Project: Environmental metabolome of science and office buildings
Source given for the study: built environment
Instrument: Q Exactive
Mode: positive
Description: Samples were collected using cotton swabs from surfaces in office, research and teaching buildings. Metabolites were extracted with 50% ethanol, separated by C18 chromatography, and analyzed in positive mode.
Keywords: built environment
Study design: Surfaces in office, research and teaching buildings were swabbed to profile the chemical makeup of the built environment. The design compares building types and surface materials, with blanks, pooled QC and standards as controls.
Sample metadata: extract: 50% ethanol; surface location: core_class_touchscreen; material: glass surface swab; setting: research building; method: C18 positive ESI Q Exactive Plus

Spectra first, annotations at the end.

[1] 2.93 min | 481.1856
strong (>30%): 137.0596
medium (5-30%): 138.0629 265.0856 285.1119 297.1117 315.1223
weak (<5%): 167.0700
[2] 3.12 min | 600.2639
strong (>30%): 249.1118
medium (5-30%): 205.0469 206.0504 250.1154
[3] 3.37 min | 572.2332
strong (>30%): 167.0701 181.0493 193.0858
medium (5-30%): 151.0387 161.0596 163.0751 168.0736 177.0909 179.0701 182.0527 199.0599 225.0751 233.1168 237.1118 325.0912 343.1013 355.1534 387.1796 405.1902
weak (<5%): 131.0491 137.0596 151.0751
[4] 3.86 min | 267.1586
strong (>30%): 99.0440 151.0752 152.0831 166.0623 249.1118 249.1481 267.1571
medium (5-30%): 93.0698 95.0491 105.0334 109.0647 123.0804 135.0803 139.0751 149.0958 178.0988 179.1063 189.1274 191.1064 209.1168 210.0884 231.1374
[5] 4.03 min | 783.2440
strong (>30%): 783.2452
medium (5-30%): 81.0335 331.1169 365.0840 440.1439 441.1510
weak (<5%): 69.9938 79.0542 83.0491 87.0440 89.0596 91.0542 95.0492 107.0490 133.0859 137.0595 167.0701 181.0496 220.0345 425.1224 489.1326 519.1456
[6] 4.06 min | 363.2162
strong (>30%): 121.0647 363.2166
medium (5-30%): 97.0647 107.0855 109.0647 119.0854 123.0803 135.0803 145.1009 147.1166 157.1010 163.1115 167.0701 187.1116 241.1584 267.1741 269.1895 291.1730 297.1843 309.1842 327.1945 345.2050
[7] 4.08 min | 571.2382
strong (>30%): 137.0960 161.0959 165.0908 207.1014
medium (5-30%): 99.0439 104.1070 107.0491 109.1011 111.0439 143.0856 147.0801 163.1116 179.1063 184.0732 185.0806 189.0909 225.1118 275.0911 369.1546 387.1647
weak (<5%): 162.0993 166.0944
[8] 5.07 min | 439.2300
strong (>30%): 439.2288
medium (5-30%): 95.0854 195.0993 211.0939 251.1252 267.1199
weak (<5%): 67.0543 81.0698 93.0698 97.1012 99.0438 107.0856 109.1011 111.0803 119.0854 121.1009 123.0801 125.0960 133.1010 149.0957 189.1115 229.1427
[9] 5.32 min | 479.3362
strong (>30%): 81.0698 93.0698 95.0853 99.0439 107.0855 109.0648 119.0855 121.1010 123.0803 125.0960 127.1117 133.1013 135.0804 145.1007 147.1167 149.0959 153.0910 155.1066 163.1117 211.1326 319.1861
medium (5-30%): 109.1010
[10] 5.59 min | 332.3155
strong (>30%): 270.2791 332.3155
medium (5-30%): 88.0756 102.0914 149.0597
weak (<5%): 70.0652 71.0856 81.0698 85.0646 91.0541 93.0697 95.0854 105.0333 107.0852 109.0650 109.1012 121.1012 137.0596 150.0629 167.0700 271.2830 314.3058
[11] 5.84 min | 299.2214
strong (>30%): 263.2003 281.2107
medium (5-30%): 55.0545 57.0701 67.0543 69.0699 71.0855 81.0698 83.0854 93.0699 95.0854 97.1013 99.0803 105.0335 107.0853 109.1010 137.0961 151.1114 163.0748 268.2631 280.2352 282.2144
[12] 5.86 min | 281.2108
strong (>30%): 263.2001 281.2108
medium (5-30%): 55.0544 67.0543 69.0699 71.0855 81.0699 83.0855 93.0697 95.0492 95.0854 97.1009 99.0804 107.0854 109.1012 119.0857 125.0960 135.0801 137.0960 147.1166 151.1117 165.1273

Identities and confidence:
1 (481.1856): Ion formula probably C27H29O8+.
Assigned peaks: 315.1223 C18H19O5+; 297.1117 C18H17O4+; 285.1119 C17H17O4+; 265.0856 C17H13O3+; 137.0596 C8H9O2+
2 (600.2639): C28H38O13, [M+NH4]+: Lyoniresinol 9'-glucoside or an isomer (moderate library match). COc1cc(C2c3c(cc(OC)c(O)c3OC)CC(CO)C2COC2OC(CO)C(O)C(O)C2O)cc(OC)c1O Ambiguous: COc1cc(C2c3cc(OC)c(OC4OC(CO)C(O)C(O)C4O)c(OC)c3CC(CO)C2CO)cc(OC)c1O fits too.
Assigned peaks: 249.1118 C14H17O4+
3 (572.2332): Likely formula C26H34O13 ([M+NH4]+, ion C26H38NO13+). (p = 0.93).
Assigned peaks: 405.1902 C22H29O7+; 387.1796 C22H27O6+; 343.1013 C15H19O9+; 325.0912 C15H17O8+; 237.1118 C13H17O4+; 233.1168 C14H17O3+; 225.0751 C11H13O5+; 199.0599 C9H11O5+; 193.0858 C11H13O3+; 181.0493 C9H9O4+; 179.0701 C10H11O3+; 177.0909 C11H13O2+; 167.0701 C9H11O3+; 163.0751 C10H11O2+; 161.0596 C10H9O2+; 151.0751 C9H11O2+; 151.0387 C8H7O3+
4 (267.1586): Unknown.
5 (783.2440): Likely formula C37H44O17 ([M+Na]+, ion C37H44NaO17+). Class: Lignan glycosides.
Assigned peaks: 783.2452 C37H44NaO17+ (precursor); 519.1456 C23H28NaO12+; 441.1510 C22H26NaO8+; 440.1439 C22H25NaO8+•; 425.1224 C23H21O8+; 365.0840 C15H18NaO9+; 331.1169 C18H19O6+; 220.0345 C9H9NaO5+•; 181.0496 C9H9O4+; 167.0701 C9H11O3+; 137.0595 C8H9O2+; 133.0859 C6H13O3+; 107.0490 C7H7O+; 95.0492 C6H7O+; 91.0542 C7H7+; 89.0596 C4H9O2+; 87.0440 C4H7O2+; 83.0491 C5H7O+; 81.0335 C5H5O+; 79.0542 C6H7+
Candidates for C37H44O17 [M+Na]+, with the chance of each: 0.18 COc1cc(C(=O)OCC2OC(Oc3c(OC)cc(C4OCC5C(c6cc(OC)c(O)c(OC)c6)OCC45)cc3OC)C(O)C(O)C2O)cc(OC)c1O (in silico); 0.82 none of these
6 (363.2162): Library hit: Hydrocortisone; C21H30O5; [M+H]+; CC12CCC(=O)C=C1CCC1C2C(O)CC2(C)C1CCC2(O)C(=O)CO.
Assigned peaks: 363.2166 C21H31O5+ (precursor); 345.2050 C21H29O4+ (H2O lost); 327.1945 C21H27O3+ (2 H2O lost); 309.1842 C21H25O2+ (3 H2O lost); 297.1843 C20H25O2+ (CH6O3 lost); 291.1730 C21H23O+ (H8O4 lost); 269.1895 C19H25O+ (C2H6O4 lost); 267.1741 C19H23O+ (C2H8O4 lost); 241.1584 C17H21O+; 187.1116 C13H15O+; 163.1115 C11H15O+; 157.1010 C12H13+; 147.1166 C11H15+; 145.1009 C11H13+; 135.0803 C9H11O+; 123.0803 C8H11O+; 121.0647 C8H9O+; 119.0854 C9H11+; 109.0647 C7H9O+; 97.0647 C6H9O+
7 (571.2382): Composition C27H39O13+; not identified further.
Assigned peaks: 387.1647 C18H27O9+; 369.1546 C18H25O8+; 275.0911 C15H15O5+; 225.1118 C12H17O4+; 207.1014 C12H15O3+; 189.0909 C12H13O2+; 185.0806 C9H13O4+; 184.0732 C9H12O4+•; 179.1063 C11H15O2+; 165.0908 C10H13O2+; 163.1116 C11H15O+; 161.0959 C11H13O+; 147.0801 C10H11O+; 143.0856 C11H11+; 137.0960 C9H13O+; 111.0439 C6H7O2+; 109.1011 C8H13+; 107.0491 C7H7O+; 99.0439 C5H7O2+
8 (439.2300): Likely formula C21H36O8 ([M+Na]+, ion C21H36NaO8+).
Assigned peaks: 439.2288 C21H36NaO8+ (precursor); 267.1199 C12H20NaO5+; 251.1252 C12H20NaO4+; 229.1427 C12H21O4+; 211.0939 C9H16NaO4+; 195.0993 C9H16NaO3+; 189.1115 C9H17O4+; 149.0957 C10H13O+; 133.1010 C10H13+; 125.0960 C8H13O+; 123.0801 C8H11O+; 121.1009 C9H13+; 119.0854 C9H11+; 111.0803 C7H11O+; 109.1011 C8H13+; 107.0856 C8H11+; 99.0438 C5H7O2+; 97.1012 C7H13+; 95.0854 C7H11+; 93.0698 C7H9+; 81.0698 C6H9+; 67.0543 C5H7+
9 (479.3362): Precursor ion composition C28H47O6+; no structure assigned.
Assigned peaks: 211.1326 C12H19O3+; 163.1117 C11H15O+; 155.1066 C9H15O2+; 153.0910 C9H13O2+; 149.0959 C10H13O+; 147.1167 C11H15+; 145.1007 C11H13+; 135.0804 C9H11O+; 133.1013 C10H13+; 127.1117 C8H15O+; 125.0960 C8H13O+; 123.0803 C8H11O+; 121.1010 C9H13+; 119.0855 C9H11+; 109.1010 C8H13+; 109.0648 C7H9O+; 107.0855 C8H11+; 99.0439 C5H7O2+; 95.0853 C7H11+; 93.0698 C7H9+; 81.0698 C6H9+
10 (332.3155): Ion formula probably C19H42NO3+. (p = 0.77).
Assigned peaks: 332.3155 C19H42NO3+ (precursor); 314.3058 C19H40NO2+ (H2O lost); 270.2791 C17H36NO+ (C2H6O2 lost); 121.1012 C9H13+; 107.0852 C8H11+; 95.0854 C7H11+; 93.0697 C7H9+; 91.0541 C7H7+; 81.0698 C6H9+; 71.0856 C5H11+
11 (299.2214): Likely formula C17H30O4 ([M+H]+, ion C17H31O4+).
Assigned peaks: 281.2107 C17H29O3+ (H2O lost); 263.2003 C17H27O2+ (2 H2O lost); 163.0748 C10H11O2+; 151.1114 C10H15O+; 137.0961 C9H13O+; 109.1010 C8H13+; 107.0853 C8H11+; 105.0335 C7H5O+; 99.0803 C6H11O+; 97.1013 C7H13+; 95.0854 C7H11+; 93.0699 C7H9+; 83.0854 C6H11+; 81.0698 C6H9+; 71.0855 C5H11+; 69.0699 C5H9+; 67.0543 C5H7+; 57.0701 C4H9+; 55.0545 C4H7+
12 (281.2108): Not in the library, but it fragments like FA 18:3;O offset by -14.0157 = -CH2. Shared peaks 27, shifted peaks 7. Likely C17H28O3, observed as [M+H]+. Suggests one CH2 fewer (demethylated form or lower homolog). The formula is firmer than the structure. Co-elutes with 11, which gives this ion as a fragment: possibly formed in the source.
Assigned peaks: 281.2108 C17H29O3+ (precursor); 263.2001 C17H27O2+ (H2O lost); 165.1273 C11H17O+; 151.1117 C10H15O+; 147.1166 C11H15+; 137.0960 C9H13O+; 125.0960 C8H13O+; 119.0857 C9H11+; 109.1012 C8H13+; 107.0854 C8H11+; 99.0804 C6H11O+; 97.1009 C7H13+; 95.0854 C7H11+; 95.0492 C6H7O+; 93.0697 C7H9+; 83.0855 C6H11+; 81.0699 C6H9+; 71.0855 C5H11+; 69.0699 C5H9+; 67.0543 C5H7+; 55.0544 C4H7+
